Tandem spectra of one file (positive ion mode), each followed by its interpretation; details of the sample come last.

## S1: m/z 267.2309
95.0854 80 C7H11+
97.1011 26 C7H13+
109.1009 85 C8H13+
111.1167 20 C8H15+
113.0595 33 C6H9O2+
121.1011 20 C9H13+
123.0801 32 C8H11O+
123.1165 81 C9H15+
137.0957 24 C9H13O+
137.1320 100 C10H17+
151.1115 25 C10H15O+
151.1477 50 C11H19+
165.1269 48 C11H17O+
165.1632 25 C12H21+
169.0853 19
179.1425 48 C12H19O+ (loss of C5H12O)
183.1374 43 C11H19O2+ (loss of C6H12)
193.1581 19 C13H21O+ (loss of C4H10O)
221.2256 31 C16H29+ (loss of CH2O2)
231.2097 26 C17H27+ (loss of 2 H2O)
249.2204 90 C17H29O+ (loss of H2O)
267.2301 98 C17H31O2+ precursor
What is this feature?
Likely formula C17H30O2 ([M+H]+, ion C17H31O2+). (p = 0.75). Eluted at 20.5 min.
Structure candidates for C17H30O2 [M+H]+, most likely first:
  4-dodecyl-2-methyl-2H-furan-5-one, CCCCCCCCCCCCC1=CC(C)OC1=O: 0.15
  Capensifuranone, CCCC(C)CC(C)CC(C)C1OC(=O)C(C)=C1C: 0.07
  2-heptyl-4-hexyl-2H-furan-5-one, CCCCCCCC1C=C(CCCCCC)C(=O)O1: 0.06
  other: 0.72

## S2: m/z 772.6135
97.1009 8 C7H13+
111.1165 6 C8H15+
117.0906 15 C6H13O2+
125.1321 3
131.0698 5 C6H11O3+
133.0854 100 C6H13O3+
161.1163 2
175.0959 3
177.1114 23 C8H17O4+
184.0725 8
221.1371 2
Best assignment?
Likely formula C40H82O12 ([M+NH4]+, ion C40H86NO12+). Class: Organooxygen compounds. (p = 0.95). Eluted at 32.0 min.
Structure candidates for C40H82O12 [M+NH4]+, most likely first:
  CCCCCCCCCCCCCCCCCCOCCOCCOCCOCCOCCOCCOCCOCCOCCOCCOCCO: 0.59
  other: 0.41

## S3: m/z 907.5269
282.9923 21
625.5991 11
647.5969 100 C42H79O4+
665.6035 3
Which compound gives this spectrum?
Lipid PI 38:5 (C47H81O13P, [M+Na]+); chains and positions are not fixed. This ion alone may not settle the call. (p = 0.91). Eluted at 45.6 min.

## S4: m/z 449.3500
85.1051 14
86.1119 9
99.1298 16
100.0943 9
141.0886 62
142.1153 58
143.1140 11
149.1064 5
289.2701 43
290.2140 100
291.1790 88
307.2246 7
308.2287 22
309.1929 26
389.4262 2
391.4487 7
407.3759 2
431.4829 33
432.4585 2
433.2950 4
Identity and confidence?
Not annotated. Eluted at 46.0 min.

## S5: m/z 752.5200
95.0853 2
146.9812 100 C2H5NaO4P+
184.0727 13
237.2205 4
439.2208 5 C21H37NaO6P+
547.4700 40
569.4518 61
693.4434 11 C37H67NaO8P+ (loss of C3H9N)
752.5156 3 C40H76NNaO8P+ precursor
What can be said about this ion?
Ion formula C40H76NNaO8P+; adduct and structure open. (p = 0.99). Eluted at 48.9 min.

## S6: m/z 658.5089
97.1010 4 C7H13+
111.1167 3
113.1320 2
117.0908 12 C6H13O2+
131.0698 4 C6H11O3+
133.0856 100 C6H13O3+
175.0960 2
177.1115 26 C8H17O4+
183.2100 3
184.0727 2
221.1367 3
227.1996 4 C14H27O2+
271.2625 3
Best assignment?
Likely formula C33H68O11 ([M+NH4]+, ion C33H72NO11+). (p = 0.97). Eluted at 20.1 min.
Structure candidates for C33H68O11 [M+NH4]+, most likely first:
  CC(C)CCCCCCCCCCOCCOCCOCCOCCOCCOCCOCCOCCOCCOCCO: 0.24
  C13-Alcohol-10-ethoxylate, CCCCCCCCCCCCCOCCOCCOCCOCCOCCOCCOCCOCCOCCOCCO: 0.20
  other: 0.56

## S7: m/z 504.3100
120.9658 4
140.1431 24
141.1464 11
164.0079 3 C2H8NNaO4P+
195.0028 3 C3H9NaO6P+
341.3040 11 C21H41O3+
363.3217 6
364.3252 15
390.3358 10
391.3362 22
443.2522 14 C21H41NaO6P+ (loss of C2H7NO)
461.2625 100 C21H43NaO7P+ (loss of C2H5N)
What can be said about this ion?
C23H48NO7P, [M+Na]+: LPE 18:0 or an isomer (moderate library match). Eluted at 24.5 min.

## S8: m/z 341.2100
107.0488 8 C7H7O+
121.0280 4 C7H5O2+
135.0434 3
135.0800 50 C9H11O+
149.0592 93 C9H9O2+
149.0957 10 C10H13O+
151.0748 18 C9H11O2+
161.0952 4 C11H13O+
163.0748 6 C10H11O2+
163.1111 25 C11H15O+
173.0955 5 C12H13O+
175.1111 4
177.0903 10 C11H13O2+
179.1059 3
191.1425 4 C13H19O+
197.1148 2
201.1264 8 C14H17O+
209.0775 3
219.1372 100 C14H19O2+
323.1992 3
324.9854 4
Which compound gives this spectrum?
Likely formula C22H28O3 ([M+H]+, ion C22H29O3+). (p = 0.99). Eluted at 18.1 min.

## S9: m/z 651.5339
91.0541 35 C7H7+
93.0697 32 C7H9+
95.0854 64 C7H11+
97.1009 24 C7H13+
105.0696 30 C8H9+
107.0853 26 C8H11+
109.1009 43 C8H13+
111.1166 11 C8H15+
117.0695 28 C9H9+
119.0852 30 C9H11+
121.1008 39 C9H13+
123.1165 13 C9H15+
131.0852 39 C10H11+
133.1008 18 C10H13+
135.1164 34 C10H15+
145.1007 26 C11H13+
147.1163 13 C11H15+
149.1319 17 C11H17+
159.1163 17 C12H15+
201.1628 14 C15H21+
265.2516 26 C18H33O+
651.5319 100 C43H71O4+ precursor
Which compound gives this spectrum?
Likely formula C43H72O5 ([M+H-H2O]+, ion C43H71O4+). (p = 0.90). Eluted at 46.6 min.

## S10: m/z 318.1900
95.0853 8 C7H11+
97.0647 40 C6H9O+
99.0439 100 C5H7O2+
99.0801 4 C6H11O+
101.0594 14 C5H9O2+
102.0911 4
109.0645 6 C7H9O+
111.0798 4
113.0596 9 C6H9O2+
115.0751 38 C6H11O2+
123.0801 6 C8H11O+
125.0592 5 C7H9O2+
127.0751 9 C7H11O2+
141.0908 4
143.0696 5 C7H11O3+
145.0488 5 C6H9O4+
157.0855 63 C8H13O3+
169.0849 7 C9H13O3+
203.0908 4 C9H15O5+
299.1859 4
300.1552 5
300.1932 4
Best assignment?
Likely formula C15H24O6 ([M+NH4]+, ion C15H28NO6+). (p = 0.93). Eluted at 5.5 min.

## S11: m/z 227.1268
99.0913 11
107.0851 7 C8H11+
113.0594 19 C6H9O2+
121.1007 18 C9H13+
123.0800 24 C8H11O+
125.0958 7 C8H13O+
135.0801 10 C9H11O+ (loss of C3H8O3)
139.0747 8 C8H11O2+ (loss of C4H8O2)
139.1113 15 C9H15O+ (loss of C3H4O3)
140.1429 11
149.0957 18 C10H13O+ (loss of C2H6O3)
151.0722 15
163.1111 17 C11H15O+ (loss of CH2O2 + H2O)
167.1061 99 C10H15O2+ (loss of C2H4O2)
169.0852 11 C9H13O3+ (loss of C3H6O)
173.0952 14 C12H13O+ (loss of 3 H2O)
181.1215 29 C11H17O2+ (loss of CH2O2)
185.1165 7 C10H17O3+ (loss of C2H2O)
191.1059 71 C12H15O2+ (loss of 2 H2O)
209.1164 50 C12H17O3+ (loss of H2O)
209.1527 15
227.1271 100 C12H19O4+ precursor
Which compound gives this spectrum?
Likely formula C12H18O4 ([M+H]+, ion C12H19O4+). (p = 0.90). Eluted at 4.8 min.

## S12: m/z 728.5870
97.1008 8 C7H13+
111.1165 6 C8H15+
117.0905 11 C6H13O2+
125.1320 2
131.0697 4
133.0854 100
135.1010 2
177.1112 26
184.0718 3
221.1374 3
Best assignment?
Likely formula C38H78O11 ([M+NH4]+, ion C38H82NO11+). (p = 0.95). Eluted at 32.6 min.
Structure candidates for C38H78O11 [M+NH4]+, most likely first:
  CCCCCCCCCCCCCCCCCCOCCOCCOCCOCCOCCOCCOCCOCCOCCOCCO: 0.61
  other: 0.39

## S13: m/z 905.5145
203.0516 3
265.0070 4
283.0179 100 C6H13NaO9P+
339.2883 6
623.5005 10
645.4820 16
663.4926 2
Identity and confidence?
Lipid PI 38:6 (C47H79O13P, [M+Na]+); chains and positions are not fixed. (p = 0.98). Eluted at 41.8 min.

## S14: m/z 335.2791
97.1010 3
107.0700 9 C4H11O3+
109.1011 2
123.0801 2
123.1164 2
133.0855 100
141.1633 2
149.0592 4
151.0959 17 C6H15O4+
177.1114 13
195.1220 39 C8H19O5+
Which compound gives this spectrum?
Likely formula C18H38O5 ([M+H]+, ion C18H39O5+). (p = 0.98). Eluted at 14.7 min.
Structure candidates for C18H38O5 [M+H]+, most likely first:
  2-[2-[2-(2-decoxyethoxy)ethoxy]ethoxy]ethanol, CCCCCCCCCCOCCOCCOCCOCCO: 0.51
  2-[2-[2-[2-(8-methylnonoxy)ethoxy]ethoxy]ethoxy]ethanol, CC(C)CCCCCCCOCCOCCOCCOCCO: 0.05
  other: 0.44

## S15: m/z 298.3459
116.1126 4
151.1839 3
178.9919 3
180.2122 3
211.2328 2
238.2566 6
242.1586 3
263.3211 2
270.3162 100 C18H40N+ (loss of C2H4)
270.9821 5
280.2409 40
281.3056 15
Annotation?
Ion formula C20H44N+; adduct and structure open. (p = 0.92). Eluted at 17.3 min.

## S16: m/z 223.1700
137.0591 1 C8H9O2+ (loss of C6H14)
139.0750 3 C8H11O2+ (loss of C6H12)
152.0829 2
153.0907 8 C9H13O2+ (loss of C5H10)
164.9573 1
166.0576 1
166.0982 1
167.0594 1
167.1062 4 C10H15O2+ (loss of C4H8)
181.1124 1
207.0313 1
209.0109 1
223.1686 100 C14H23O2+ precursor
Best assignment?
Likely formula C14H22O2 ([M+H]+, ion C14H23O2+). (p = 0.96). Eluted at 11.7 min.

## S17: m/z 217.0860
105.0697 3
133.0645 11 C9H9O+ (loss of C4H4O2)
147.0801 4 C10H11O+ (loss of C3H2O2)
155.0699 4
159.0801 2
159.1165 3
161.0592 100 C10H9O2+ (loss of C3H4O)
161.0957 6 C11H13O+ (loss of C2O2)
175.1113 6
189.0540 20 C11H9O3+ (loss of C2H4)
189.0905 47 C12H13O2+ (loss of CO)
189.1281 2
217.0852 37 C13H13O3+ precursor
What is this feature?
Ion formula C13H13O3+; adduct and structure open. (p = 1.00). Eluted at 5.7 min.

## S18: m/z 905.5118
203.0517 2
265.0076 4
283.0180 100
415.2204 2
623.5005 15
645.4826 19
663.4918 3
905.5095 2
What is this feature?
Lipid PI 38:6 (C47H79O13P, [M+Na]+); chains and positions are not fixed. (p = 0.98). Eluted at 43.9 min.

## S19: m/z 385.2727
91.0540 50 C7H7+
93.0697 55 C7H9+
95.0853 36 C7H11+
105.0696 41 C8H9+
107.0853 31 C8H11+
109.1010 15 C8H13+
117.0695 30 C9H9+
119.0852 46 C9H11+
121.1008 23 C9H13+
129.0695 11 C10H9+
131.0851 39 C10H11+
133.1008 28 C10H13+
135.1163 13 C10H15+
143.0851 12 C11H11+
145.1007 21 C11H13+
147.1163 15 C11H15+
159.1160 16 C12H15+
298.3091 17
323.3296 42
324.3295 30
343.3385 27
385.2745 100 C25H37O3+ precursor
What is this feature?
Ion formula C25H37O3+; adduct and structure open. (p = 1.00). Eluted at 36.1 min.

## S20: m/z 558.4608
208.1436 2
209.1273 10 C11H17N2O2+
218.1276 3 C12H16N3O+
274.1904 1
292.2008 68 C16H26N3O2+
293.1841 2
474.4031 4 C29H52N3O2+ (loss of C5H8O)
475.3871 4 C29H51N2O3+ (loss of C5H9N)
484.3870 8 C30H50N3O2+ (loss of C4H10O)
540.4493 20 C34H58N3O2+ (loss of H2O)
558.4603 100 C34H60N3O3+ precursor
Annotation?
Likely formula C34H59N3O3 ([M+H]+, ion C34H60N3O3+). (p = 0.95). Eluted at 41.0 min.

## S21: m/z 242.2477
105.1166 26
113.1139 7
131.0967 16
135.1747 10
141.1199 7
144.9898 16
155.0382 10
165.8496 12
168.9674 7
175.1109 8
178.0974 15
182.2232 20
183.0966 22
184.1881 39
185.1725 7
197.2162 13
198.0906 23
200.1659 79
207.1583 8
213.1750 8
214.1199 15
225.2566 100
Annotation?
No annotation. Eluted at 21.6 min.

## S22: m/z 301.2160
140.1430 2
149.0593 3
188.0826 14
189.0906 38 C12H13O2+
216.1140 6
217.1217 100 C14H17O2+ (loss of C6H12)
301.2154 44 C20H29O2+ precursor
Best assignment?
Ion formula C20H29O2+; adduct and structure open. (p = 1.00). Eluted at 19.1 min.

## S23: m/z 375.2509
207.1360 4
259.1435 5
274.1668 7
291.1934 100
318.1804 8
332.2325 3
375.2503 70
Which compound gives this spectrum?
No annotation. Eluted at 16.1 min.

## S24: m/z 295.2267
95.0853 15 C7H11+
107.0852 12 C8H11+
109.1009 50 C8H13+
113.0594 7 C6H9O2+
121.1008 16 C9H13+
123.0801 10 C8H11O+
123.1165 16 C9H15+
125.0957 7 C8H13O+
135.1163 13 C10H15+
137.0956 15 C9H13O+
149.1319 100 C11H17+
151.1476 12 C11H19+
161.1320 9 C12H17+
167.1425 9 C11H19O+
177.0539 7
191.1788 17 C14H23+
201.1630 18 C15H21+ (loss of C3H10O3)
219.1731 15 C15H23O+ (loss of C3H8O2)
237.1955 35
259.2047 9 C18H27O+ (loss of 2 H2O)
277.2151 19 C18H29O2+ (loss of H2O)
295.2233 39 C18H31O3+ precursor
Annotation?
Ion formula C18H31O3+; adduct and structure open. (p = 1.00). Eluted at 9.8 min.

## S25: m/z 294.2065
161.0954 14 C11H13O+
165.0540 5 C9H9O3+
175.1109 4 C12H15O+
203.1059 36
221.1164 100 C13H17O3+ (loss of C4H11N)
277.1814 2
294.2078 5 C17H28NO3+ precursor
Which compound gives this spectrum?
Ion formula C17H28NO3+; adduct and structure open. (p = 1.00). Eluted at 11.5 min.

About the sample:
Organism or sample type: Homo sapiens
Instrument: LTQ Orbitrap Velos
Run details: material: primary lung fibroblasts; treatment: icMERS-CoV infection; time: 36 h; method: lipidomics LC-MS/MS, HSST3 column, positive mode
Title: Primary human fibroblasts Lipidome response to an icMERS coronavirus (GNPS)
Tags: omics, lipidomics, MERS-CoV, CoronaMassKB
